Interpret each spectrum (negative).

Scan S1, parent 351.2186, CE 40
+++ over 50%: 351.2187 [C20H31O5- precursor]
++ 10 to 50%: 57.0346 [C3H5O-], 59.0139 [C2H3O2-], 69.0346 [C4H5O-], 81.0348 [C5H5O-], 83.0504 [C5H7O-], 115.0404 [C5H7O3-], 139.1133 [C9H15O-], 141.0563 [C7H9O3-], 165.1290 [C11H17O- loss of C9H14O4], 221.1190 [C13H17O3- loss of C7H14O2], 271.2080 [C19H27O- loss of CH4O4], 303.7966, 315.1982 [C20H27O3- loss of 2 H2O]
Likely formula C20H32O5 ([M-H]-, ion C20H31O5-). Likely class: Fatty Acyls. Estimated probability 0.96. tR 7.6 min.

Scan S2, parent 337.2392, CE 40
+++ over 50%: 337.2393 [C20H33O4- precursor]
++ 10 to 50%: 127.0769 [C7H11O2-], 157.0876 [C8H13O3- loss of C12H20O], 183.1033, 319.2288 [C20H31O3- loss of H2O]
+ up to 10%: 73.0296 [C3H5O2-], 111.0820 [C7H11O-], 141.0925 [C8H13O2- loss of C12H20O2], 179.1444 [C12H19O- loss of C8H14O3], 185.0826 [C9H13O4- loss of C11H20], 221.1556, 235.1218, 301.2175 [C20H29O2- loss of 2 H2O], 303.7960
Tentative: FA 20:3;O2 (C20H34O4, [M-H]-). (fatty acid). tR 8.8 min.

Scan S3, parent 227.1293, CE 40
+++ over 50%: 183.1395 [C11H19O2- loss of CO2]
++ 10 to 50%: 130.9839, 158.9789, 227.1293 [C12H19O4- precursor]
+ up to 10%: 97.8895, 102.9890, 184.1431
Likely formula C12H20O4 ([M-H]-, ion C12H19O4-). Estimated probability 0.97. tR 6.7 min.

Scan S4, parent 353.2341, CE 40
+++ over 50%: 353.2340 [C20H33O5- precursor]
++ 10 to 50%: 309.2083 [C18H29O4- loss of C2H4O]
+ up to 10%: 58.9331, 59.0139 [C2H3O2-], 83.0504 [C5H7O-], 165.1292 [C11H17O- loss of C9H16O4], 171.1027 [C9H15O3- loss of C11H18O2], 180.8781, 193.1237 [C12H17O2- loss of C8H16O3], 193.1605 [C13H21O- loss of C7H12O4], 247.2074 [C17H27O- loss of C3H6O4], 291.1970 [C18H27O3- loss of C2H6O2], 317.2130 [C20H29O3- loss of 2 H2O], 335.2227 [C20H31O4- loss of H2O]
C20H34O5, [M-H]-: dinoprost or an isomer (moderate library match). OC(C=CC1C(O)CC(O)C1CC=CCCCC(=O)O)CCCCC. Belongs to Lipids and lipid-like molecules > Fatty Acyls. tR 7.3 min.

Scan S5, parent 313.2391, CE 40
+++ over 50%: 313.2392 [C18H33O4- precursor]
++ 10 to 50%: 201.1138 [C10H17O4- loss of C8H16]
+ up to 10%: 59.0138, 125.0976 [C8H13O- loss of C10H20O3], 127.1134 [C8H15O- loss of C10H18O3], 137.0973, 155.1082 [C9H15O2- loss of C9H18O2], 165.0927 [C10H13O2- loss of C8H20O2], 166.9246, 171.1035 [C9H15O3- loss of C9H18O], 199.0977 [C10H15O4- loss of C8H18], 202.1172, 277.2183 [C18H29O2- loss of 2 H2O], 295.2288 [C18H31O3- loss of H2O]
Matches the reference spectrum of FA 18:1;O2: C18H34O4, ion [M-H]-. Class: fatty acid. tR 8.4 min.

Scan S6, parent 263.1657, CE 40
+++ over 50%: 263.1657 [C16H23O3- precursor]
++ 10 to 50%: 219.1760 [C15H23O- loss of CO2]
+ up to 10%: 53.0191, 133.0662 [C9H9O- loss of C7H14O2], 142.9813, 147.0820 [C10H11O- loss of C6H12O2], 191.0716 [C11H11O3- loss of C5H12], 192.0799, 224.0692, 224.8799
Likely formula C16H24O3 ([M-H]-, ion C16H23O3-). Likely class: Benzene and substituted derivatives. Estimated probability 0.99. tR 8.6 min.
Structure candidates for C16H24O3 [M-H]-, most likely first: Cc1cc(C(C)(C)CC(C)(C)C)cc(C(=O)O)c1O, p=0.13; not listed, p=0.87

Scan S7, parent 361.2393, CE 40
+++ over 50%: 221.1552 [C14H21O2- loss of C8H12O2], 236.1059, 361.2393 [C22H33O4- precursor]
++ 10 to 50%: 59.0140 [C2H3O2-], 69.0348 [C4H5O-], 97.0662 [C6H9O-], 115.0910, 207.1394 [C13H19O2- loss of C9H14O2], 220.1477, 223.1348 [C13H19O3- loss of C9H14O], 237.1509 [C14H21O3- loss of C8H12O], 293.1770 [C17H25O4- loss of C5H8], 299.2399 [C21H31O- loss of CH2O3], 343.2292 [C22H31O3- loss of H2O]
Likely formula C22H34O4 ([M-H]-, ion C22H33O4-). Estimated probability 0.98. tR 8.8 min.

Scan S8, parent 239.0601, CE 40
+++ over 50%: 223.0288 [C7H11O6S- loss of CH4]
+ up to 10%: 74.9909 [C2H3OS- loss of C6H12O5], 91.0223 [C3H7OS- loss of C5H8O5], 93.0016 [C2H5O2S- loss of C6H10O4], 149.0098 [C4H5O6- loss of C4H10S], 195.1392, 206.9977, 224.0285
C8H15O6S- fits the precursor and fragments; [M-H]- of C8H16O6S. Structure not assigned. tR 7.7 min.

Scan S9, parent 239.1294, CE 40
+++ over 50%: 195.1396 [C12H19O2- loss of CO2]
++ 10 to 50%: 139.0405 [C7H7O3- loss of C6H12O], 154.0640
+ up to 10%: 101.0610 [C5H9O2- loss of C8H10O2], 102.9571, 109.0663 [C7H9O- loss of C6H10O3], 111.0817, 125.0977, 148.9202, 167.1447 [C11H19O- loss of C2O3], 179.1083 [C11H15O2- loss of C2H4O2], 182.0589, 208.9763, 239.1293 [C13H19O4- precursor]
Likely formula C13H20O4 ([M-H]-, ion C13H19O4-). Estimated probability 0.98. tR 7.5 min.
Structure candidates for C13H20O4 [M-H]-, most likely first: CC(C)CC(=O)C1=C(O)C(CC(C)C)OC1=O, p=0.07; CC(C)(C)C(=O)C1(O)OC(=O)C=C1C(C)(C)C (in silico), p=0.07; not listed, p=0.86

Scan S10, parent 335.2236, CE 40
+++ over 50%: 193.1239 [C12H17O2- loss of C8H14O2], 209.1187 [C12H17O3- loss of C8H14O], 335.2235 [C20H31O4- precursor]
++ 10 to 50%: 59.0139 [C2H3O2-], 69.0348 [C4H5O-], 83.0504 [C5H7O-], 97.0298 [C5H5O2-], 113.0975 [C7H13O-], 127.0769 [C7H11O2-], 173.1341 [C13H17- loss of C7H14O4], 235.1341 [C14H19O3- loss of C6H12O], 255.2127 [C19H27- loss of CH4O4], 273.2230 [C19H29O- loss of CH2O3], 317.2129 [C20H29O3- loss of H2O]
Composition C20H31O4-; not identified further. Likely class: Fatty Acyls. Estimated probability 1.00. tR 8.5 min.

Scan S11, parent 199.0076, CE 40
+++ over 50%: 119.0506 [C8H7O- loss of SO3]
++ 10 to 50%: 199.0076 [C8H7O4S- precursor]
+ up to 10%: 79.9576, 120.0539
Likely formula C8H8O4S ([M-H]-, ion C8H7O4S-). Likely class: Organic sulfuric acids and derivatives. Estimated probability 1.00. tR 4.8 min.
Structure candidates for C8H8O4S [M-H]-, most likely first: (3-ethenylphenyl)oxidanesulfonic acid, C=Cc1cccc(OS(=O)(=O)O)c1, p=0.19; 4-vinylphenol sulfate, C=Cc1ccc(OS(=O)(=O)O)cc1, p=0.09; 2-phenylethenyl hydrogen sulfate, O=S(=O)(O)OC=Cc1ccccc1, p=0.04; not listed, p=0.68

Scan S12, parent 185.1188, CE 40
+++ over 50%: 167.1082 [C10H15O2- loss of H2O], 185.1188 [C10H17O3- precursor]
++ 10 to 50%: 72.9932 [C2HO3- loss of C8H16], 139.1132 [C9H15O- loss of CH2O2]
+ up to 10%: 141.0924 [C8H13O2- loss of C2H4O], 146.9288
Composition C10H17O3-; not identified further. Estimated probability 1.00. tR 6.7 min.

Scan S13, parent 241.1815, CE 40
+++ over 50%: 59.0139 [C2H3O2- loss of C12H22O], 241.1814 [C14H25O3- precursor]
+ up to 10%: 150.9163, 212.9166
Likely formula C14H26O3 ([M-H]-, ion C14H25O3-). Estimated probability 0.99. tR 8.5 min.

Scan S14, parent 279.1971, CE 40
+++ over 50%: 279.1971 [C17H27O3- precursor]
++ 10 to 50%: 59.0139 [C2H3O2-], 135.1185 [C10H15- loss of C7H12O3], 179.1083 [C11H15O2- loss of C6H12O], 217.1968 [C16H25- loss of CH2O3], 261.1862 [C17H25O2- loss of H2O]
+ up to 10%: 57.9986, 99.0816, 102.9570, 113.0976 [C7H13O- loss of C10H14O2], 153.0928, 163.1496 [C12H19- loss of C5H8O3], 189.1653 [C14H21- loss of C3H6O3], 235.2073 [C16H27O- loss of CO2]
Lipid FA 17:3;O (C17H28O3, [M-H]-), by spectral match. tR 8.4 min.

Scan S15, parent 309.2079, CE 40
+++ over 50%: 291.1971 [C18H27O3- loss of H2O], 309.2079 [C18H29O4- precursor]
++ 10 to 50%: 137.0976 [C9H13O- loss of C9H16O3], 155.1083 [C9H15O2- loss of C9H14O2], 171.1032 [C9H15O3- loss of C9H14O], 209.1188 [C12H17O3- loss of C6H12O], 247.2069 [C17H27O- loss of CH2O3]
+ up to 10%: 83.0140 [C4H3O2-], 83.0504 [C5H7O-], 125.0978 [C8H13O- loss of C10H16O3], 139.1132 [C9H15O- loss of C9H14O3], 163.1132 [C11H15O- loss of C7H14O3], 165.1291 [C11H17O- loss of C7H12O3], 193.1236 [C12H17O2- loss of C6H12O2]
Composition C18H29O4-; not identified further. Likely class: Fatty Acyls. Estimated probability 1.00. tR 8.3 min.

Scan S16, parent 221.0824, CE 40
+++ over 50%: 121.0299 [C7H5O2- loss of C5H8O2]
++ 10 to 50%: 221.0824 [C12H13O4- precursor]
+ up to 10%: 120.0219, 184.8769, 202.8876
Likely formula C12H14O4 ([M-H]-, ion C12H13O4-). Estimated probability 1.00. tR 6.4 min.

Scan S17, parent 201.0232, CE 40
+++ over 50%: 121.0663 [C8H9O- loss of SO3], 201.0232 [C8H9O4S- precursor]
++ 10 to 50%: 79.9575
+ up to 10%: 80.9653, 106.0427, 122.0695
Likely formula C8H10O4S ([M-H]-, ion C8H9O4S-). Likely class: Organic sulfuric acids and derivatives. Estimated probability 0.89. tR 5.2 min.
Structure candidates for C8H10O4S [M-H]-, most likely first: 4-ethylphenyl hydrogen sulfate, CCc1ccc(OS(=O)(=O)O)cc1, p=0.20; 3-ethylphenyl sulfate, CCc1cccc(OS(=O)(=O)O)c1, p=0.05; 2,5-dimethylphenyl hydrogen sulfate, Cc1ccc(C)c(OS(=O)(=O)O)c1, p=0.03; not listed, p=0.72

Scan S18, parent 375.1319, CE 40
+++ over 50%: 255.0893
++ 10 to 50%: 212.0834 [C12H10N3O- loss of C5H9NO5], 241.0737
+ up to 10%: 184.0887 [C11H10N3- loss of C6H9NO6], 198.0678 [C11H8N3O- loss of C6H11NO5], 240.0660, 375.1321 [C17H19N4O6- precursor]
Level 2: Riboflavin | C17H20N4O6 | [M-H]- | Cc1cc2nc3c(=O)[nH]c(=O)nc-3n(CC(O)C(O)C(O)CO)c2cc1C. (Organoheterocyclic compounds > Pteridines and derivatives). tR 4.6 min.

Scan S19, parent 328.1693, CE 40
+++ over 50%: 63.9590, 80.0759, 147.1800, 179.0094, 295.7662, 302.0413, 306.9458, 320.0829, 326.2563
Unassigned. tR 7.6 min.

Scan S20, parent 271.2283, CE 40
+++ over 50%: 271.2283 [C16H31O3- precursor]
+ up to 10%: 57.9979, 105.8865, 225.2226 [C15H29O- loss of CH2O2], 253.2179 [C16H29O2- loss of H2O], 269.2142
Composition C16H31O3-; not identified further. Estimated probability 1.00. tR 8.8 min.

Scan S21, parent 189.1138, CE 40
+++ over 50%: 59.0139 [C2H3O2- loss of C7H14O2]
++ 10 to 50%: 99.0819 [C6H11O- loss of C3H6O3], 127.1132 [C8H15O- loss of CH2O3], 129.0927 [C7H13O2- loss of C2H4O2], 143.8659, 161.8763, 171.1033 [C9H15O3- loss of H2O], 189.1139 [C9H17O4- precursor]
+ up to 10%: 61.9886, 63.0699, 64.9195, 100.9537, 143.1080 [C8H15O2- loss of CH2O2], 176.9300
Composition C9H17O4-; not identified further. Estimated probability 0.91. tR 4.7 min.

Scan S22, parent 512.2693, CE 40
+++ over 50%: 512.2695 [C26H42NO7S- precursor]
++ 10 to 50%: 79.9575, 106.9811 [C2H3O3S-]
+ up to 10%: 56.9204, 56.9219, 80.9653 [HO3S-], 94.9810 [CH3O3S-], 124.0079 [C2H6NO3S-], 190.8021, 266.7634, 289.7528, 476.1081, 509.1768
Likely formula C26H43NO7S ([M-H]-, ion C26H42NO7S-). Likely class: Steroids and steroid derivatives. Estimated probability 0.96. tR 7.1 min.
Structure candidates for C26H43NO7S [M-H]-, most likely first: CC(C=CC(=O)NCCS(=O)(=O)O)C1CCC2C3C(O)C(O)C4CC(O)CCC4(C)C3CCC12C, p=0.09; CC(CCC(=O)NCCS(=O)(=O)O)C1CCC2C3C(O)C=C4CC(O)CCC4(C)C3CC(O)C12C (in silico), p=0.04; not listed, p=0.87

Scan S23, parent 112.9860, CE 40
+++ over 50%: 68.9959 [CF3- loss of CO2]
+ up to 10%: 72.8805, 84.9909 [CF3O- loss of CO], 96.9634, 112.9856 [C2F3O2- precursor]
Likely formula C2HF3O2 ([M-H]-, ion C2F3O2-). Estimated probability 0.99. tR 8.5 min.
Structure candidates for C2HF3O2 [M-H]-, most likely first: Trifluoroacetic acid, O=C(O)C(F)(F)F, p=0.50; 2,2-difluoro-2-hydroxyacetyl fluoride, O=C(F)C(O)(F)F, p=0.12; not listed, p=0.38

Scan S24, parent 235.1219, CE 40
+++ over 50%: 177.0927, 235.1220 [C11H15N4O2- precursor]
++ 10 to 50%: 218.0953 [C11H12N3O2- loss of NH3]
+ up to 10%: 134.0379, 148.0536, 149.0977, 190.1005 [C10H12N3O- loss of CH3NO], 192.1162, 203.0720, 207.1398, 216.1034, 217.0878, 217.1113 [C11H13N4O- loss of H2O], 220.0984
The ion is best explained as C11H15N4O2-. tR 7.7 min.

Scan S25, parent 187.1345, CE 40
+++ over 50%: 59.0139 [C2H3O2- loss of C8H16O]
++ 10 to 50%: 154.9479, 187.1345 [C10H19O3- precursor]
+ up to 10%: 125.0975 [C8H13O- loss of C2H6O2], 141.8687, 159.8792, 168.9635, 172.9581
Composition C10H19O3-; not identified further. Estimated probability 0.97. tR 7.0 min.

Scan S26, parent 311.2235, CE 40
+++ over 50%: 311.2237 [C18H31O4- precursor]
++ 10 to 50%: 171.1033 [C9H15O3- loss of C9H16O], 211.1346 [C12H19O3- loss of C6H12O], 293.2130 [C18H29O3- loss of H2O]
+ up to 10%: 129.0926 [C7H13O2- loss of C11H18O2], 139.1134 [C9H15O- loss of C9H16O3], 169.1238 [C10H17O2- loss of C8H14O2], 181.1240 [C11H17O2- loss of C7H14O2], 183.1032 [C10H15O3- loss of C8H16O], 185.1187 [C10H17O3- loss of C8H14O], 197.1189 [C11H17O3- loss of C7H14O], 199.1345 [C11H19O3- loss of C7H12O], 201.1136 [C10H17O4- loss of C8H14], 275.2021 [C18H27O2- loss of 2 H2O]
Composition C18H31O4-; not identified further. Estimated probability 1.00. tR 8.3 min.

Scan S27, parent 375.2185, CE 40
+++ over 50%: 109.0661 [C7H9O-], 375.2190 [C22H31O5- precursor]
++ 10 to 50%: 57.0346 [C3H5O-], 81.0347 [C5H5O-], 83.0504 [C5H7O-], 101.0246 [C4H5O3-], 149.0978 [C10H13O-], 243.1764 [C17H23O- loss of C5H8O4], 247.1351 [C15H19O3- loss of C7H12O2], 287.1660 [C18H23O3- loss of C4H8O2], 295.2086 [C21H27O- loss of CH4O4], 303.7997, 339.1983 [C22H27O3- loss of 2 H2O], 357.2081 [C22H29O4- loss of H2O]
Likely formula C22H32O5 ([M-H]-, ion C22H31O5-). Estimated probability 0.97. tR 7.7 min.

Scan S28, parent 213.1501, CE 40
+++ over 50%: 59.0139 [C2H3O2- loss of C10H18O]
++ 10 to 50%: 213.1501 [C12H21O3- precursor]
Composition C12H21O3-; not identified further. Estimated probability 0.96. tR 7.7 min.

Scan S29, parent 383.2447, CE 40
+++ over 50%: 383.2449 [C21H35O6- precursor]
++ 10 to 50%: 83.0504 [C5H7O-], 105.0712 [C8H9-], 187.1496 [C14H19- loss of C7H16O6], 205.1603 [C14H21O- loss of C7H14O5], 315.1967 [C20H27O3- loss of CH8O3]
+ up to 10%: 81.0347 [C5H5O-], 163.1136 [C11H15O-], 189.1293 [C13H17O- loss of C8H18O5], 215.1084, 233.1189, 245.1915 [C17H25O- loss of C4H10O5], 333.2069 [C20H29O4- loss of CH6O2], 365.2340 [C21H33O5- loss of H2O]
Likely formula C21H36O6 ([M-H]-, ion C21H35O6-). Likely class: Fatty Acyls. Estimated probability 0.97. tR 7.3 min.

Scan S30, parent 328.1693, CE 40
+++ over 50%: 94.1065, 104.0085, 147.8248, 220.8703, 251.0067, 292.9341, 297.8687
Unknown. tR 7.7 min.

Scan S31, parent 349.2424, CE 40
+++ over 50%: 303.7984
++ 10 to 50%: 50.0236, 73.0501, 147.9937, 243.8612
No confident match or formula. tR 8.8 min.

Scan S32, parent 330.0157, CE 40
+++ over 50%: 210.0367, 257.9941
++ 10 to 50%: 162.0355, 182.0419, 230.0430, 237.9885, 246.0130, 263.9687, 266.0195, 268.0593, 286.0256 [C13H8ClF3NO- loss of CO2], 330.0154 [C14H8ClF3NO3- precursor]
+ up to 10%: 222.0551, 250.0496 [C13H7F3NO- loss of CHClO2]
Likely formula C14H9ClF3NO3 ([M-H]-, ion C14H8ClF3NO3-). Estimated probability 0.98. tR 8.2 min.
Structure candidates for C14H9ClF3NO3 [M-H]-, most likely first: 8-hydroxyefavirenz, O=C1Nc2c(O)cc(Cl)cc2C(C#CC2CC2)(C(F)(F)F)O1, p=0.18; O=C1Nc2cc(O)c(Cl)cc2C(C#CC2CC2)(C(F)(F)F)O1, p=0.16; not listed, p=0.66

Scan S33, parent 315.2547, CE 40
+++ over 50%: 315.2549 [C18H35O4- precursor]
+ up to 10%: 105.8667, 120.9381, 127.1133 [C8H15O- loss of C10H20O3], 141.1289 [C9H17O- loss of C9H18O3], 143.1077, 151.0598, 155.1083 [C9H15O2- loss of C9H20O2], 171.1030 [C9H15O3- loss of C9H20O], 171.1396 [C10H19O2- loss of C8H16O2], 201.1136 [C10H17O4- loss of C8H18], 267.2647, 297.2443 [C18H33O3- loss of H2O], 313.2390
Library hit: 9,10-Dihydroxystearic acid; C18H36O4; [M-H]-; CCCCCCCCC(O)C(O)CCCCCCCC(=O)O. Chain, branch and double-bond positions are not determined. tR 8.8 min.

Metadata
Source: Homo sapiens
Acquired on: Thermo Q Exactive HF-X Orbitrap
Method: reversed phase C18, negative mode
Material: monocytes (cultured cells)
Treatment: beta-glucan plus physiologic carbon sources
Run details: sample source: Cultured cells; chromatography: Reversed phase; ACQUITY UPLC BEH C18 (100 x 2.1mm,1.7um)
Study: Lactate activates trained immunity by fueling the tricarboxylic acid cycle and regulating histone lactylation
